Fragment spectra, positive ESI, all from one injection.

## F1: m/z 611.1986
85.0279 = 109 "C4H5O2+"
129.0557 = 62
147.0654 = 106 "C6H11O4+"
153.0211 = 110
177.0542 = 89 "C10H9O3+"
178.0591 = 31
263.0583 = 34 "C6H15O11+"
281.0724 = 35
301.0719 = 56
303.0874 = 999 "C16H15O6+"
304.0914 = 146
345.1012 = 45 "C11H21O12+"
369.1010 = 23 "C13H21O12+"
413.1292 = 22 "C15H25O13+ loss of C13H10O2"
431.1329 = 59 "C22H23O9+ loss of C6H12O6"
449.1462 = 109
450.1515 = 32
463.1252 = 55
465.1415 = 135 "C22H25O11+ loss of C6H10O4"
609.1891 = 22
Result: [M+H]+ of C28H34O15. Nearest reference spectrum Hesperidin, COc1ccc(C2CC(=O)c3c(O)cc(OC4OC(COC5OC(C)C(O)C(O)C5O)C(O)C(O)C4O)cc3O2)cc1O; the fit is partial, so an isomer is as likely. Alternative with the same formula: 7-[(2-O-alpha-L-Rhamnopyranosyl-beta-D-glucopyranosyl)oxy]-4',5-dihydroxy-3'-methoxyflavanone (COc1cc(C2CC(=O)c3c(O)cc(OC4OC(CO)C(O)C(O)C4OC4OC(C)C(O)C(O)C4O)cc3O2)ccc1O). Elutes at 4.3 min.

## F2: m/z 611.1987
85.0279 = 123 "C4H5O2+"
129.0558 = 140
147.0659 = 119 "C6H11O4+"
153.0193 = 126
177.0571 = 102
179.0335 = 23 "C9H7O4+"
195.0269 = 21 "C9H7O5+"
263.0557 = 23 "C13H11O6+"
281.0692 = 47
303.0875 = 999 "C16H15O6+"
304.0910 = 194
305.0963 = 25
345.0981 = 69 "C18H17O7+"
413.1251 = 43
431.1374 = 70 "C15H27O14+ loss of C13H8O"
447.1294 = 25
449.1449 = 148 "C22H25O10+ loss of C6H10O5"
450.1479 = 42
465.1420 = 183
466.1432 = 55
Result: Hesperidin, C28H34O15, [M+H]+, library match (level 2). SMILES COc1ccc(C2CC(=O)c3c(O)cc(OC4OC(COC5OC(C)C(O)C(O)C5O)C(O)C(O)C4O)cc3O2)cc1O Ambiguous: 7-[(2-O-alpha-L-Rhamnopyranosyl-beta-D-glucopyranosyl)oxy]-4',5-dihydroxy-3'-methoxyflavanone (COc1cc(C2CC(=O)c3c(O)cc(OC4OC(CO)C(O)C(O)C4OC4OC(C)C(O)C(O)C4O)cc3O2)ccc1O) fits too. (Flavonoids). Elutes at 4.3 min.

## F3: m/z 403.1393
181.0137 = 13 "C8H5O5+"
194.0121 = 19
211.0089 = 17
211.0289 = 17
212.0169 = 14
235.9446 = 13
253.1409 = 21
314.0437 = 19
329.0749 = 21
336.9818 = 13
345.0995 = 27
346.9906 = 15
352.3884 = 18
355.0792 = 16 "C19H15O7+ loss of C2H8O"
358.0681 = 24
359.1129 = 19 "C19H19O7+ loss of C2H4O"
360.0796 = 16
364.0935 = 17
364.9515 = 15
370.9154 = 18
373.0924 = 311 "C19H17O8+ loss of C2H6"
374.0964 = 62
381.9704 = 16
387.0114 = 18
388.1129 = 23
400.0786 = 13
400.8894 = 18
403.1398 = 999 "C21H23O8+ precursor"
Result: Likely formula C21H22O8 ([M+H]+, ion C21H23O8+). Class: Flavonoids. Elutes at 6.5 min.
Possible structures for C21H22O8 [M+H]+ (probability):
- Hexamethylquercetagetin, COc1ccc(-c2oc3cc(OC)c(OC)c(OC)c3c(=O)c2OC)cc1OC, p=0.07
- Nobiletin, COc1ccc(-c2cc(=O)c3c(OC)c(OC)c(OC)c(OC)c3o2)cc1OC, p=0.05
- COc1ccc(OC)c(-c2cc(=O)c3c(OC)c(OC)c(OC)c(OC)c3o2)c1, p=0.04
- other, p=0.84

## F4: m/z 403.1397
127.0456 = 31
136.0153 = 26
138.0670 = 29
201.1303 = 29
211.0189 = 38
243.0297 = 31 "C13H7O5+ loss of C8H16O3"
258.9186 = 31
263.9536 = 27
266.8930 = 41
285.9482 = 33
306.9579 = 41
310.8264 = 24
311.0541 = 29
319.9543 = 27
327.0861 = 29 "C18H15O6+ loss of C3H8O2"
327.1066 = 26 "C15H19O8+ loss of C6H4"
345.0986 = 40 "C18H17O7+ loss of C3H6O"
355.0767 = 40
356.0958 = 27
358.0732 = 107
373.0934 = 289 "C19H17O8+ loss of C2H6"
374.0995 = 38
386.1160 = 36
388.1161 = 113
395.4485 = 43
398.9378 = 27
401.1779 = 31
403.1392 = 999 "C21H23O8+ precursor"
Result: Likely formula C21H22O8 ([M+H]+, ion C21H23O8+). Class: Flavonoids. Elutes at 6.5 min.
Possible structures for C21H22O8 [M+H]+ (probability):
- COc1ccc(OC)c(-c2cc(=O)c3c(OC)c(OC)c(OC)c(OC)c3o2)c1, p=0.07
- Hexamethylquercetagetin, COc1ccc(-c2oc3cc(OC)c(OC)c(OC)c3c(=O)c2OC)cc1OC, p=0.04
- other, p=0.89

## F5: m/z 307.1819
115.1125 = 150 "C7H15O+ loss of C13H8N2"
141.9620 = 80
146.1082 = 70
147.0598 = 165
149.0611 = 125
161.1322 = 999 "C12H17+ loss of C8H6N2O"
200.8590 = 95
255.0010 = 95
290.8843 = 100
307.1792 = 599 "C20H23N2O+ precursor"
Result: The ion is C20H23N2O+. Elutes at 9.1 min.

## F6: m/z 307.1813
101.0579 = 29
137.0095 = 22
141.9583 = 20
146.1037 = 37
147.0536 = 42 "C8H7N2O+ loss of C12H16"
153.0067 = 23
161.1321 = 266 "C12H17+ loss of C8H6N2O"
162.1342 = 34
163.0701 = 32
172.0105 = 25
174.9875 = 27
187.0132 = 23
215.0235 = 19
219.0193 = 22
225.0488 = 22
227.0067 = 20
235.0641 = 31
248.1123 = 21
262.1268 = 24
265.0327 = 24
267.0870 = 32
275.0534 = 22
277.1273 = 25
285.9352 = 27
286.9092 = 23
290.9596 = 28
294.1511 = 32
307.1820 = 999 "C20H23N2O+ precursor"
Result: The ion is C20H23N2O+. Class: Diazanaphthalenes. Elutes at 9.1 min.

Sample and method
Species: Citrus sinensis
Acquired on: maXis 4G
Preparation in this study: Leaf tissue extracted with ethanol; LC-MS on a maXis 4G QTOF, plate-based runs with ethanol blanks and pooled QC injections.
Material: leaf
Strain: Valencia orange
Extract: ethanol
Data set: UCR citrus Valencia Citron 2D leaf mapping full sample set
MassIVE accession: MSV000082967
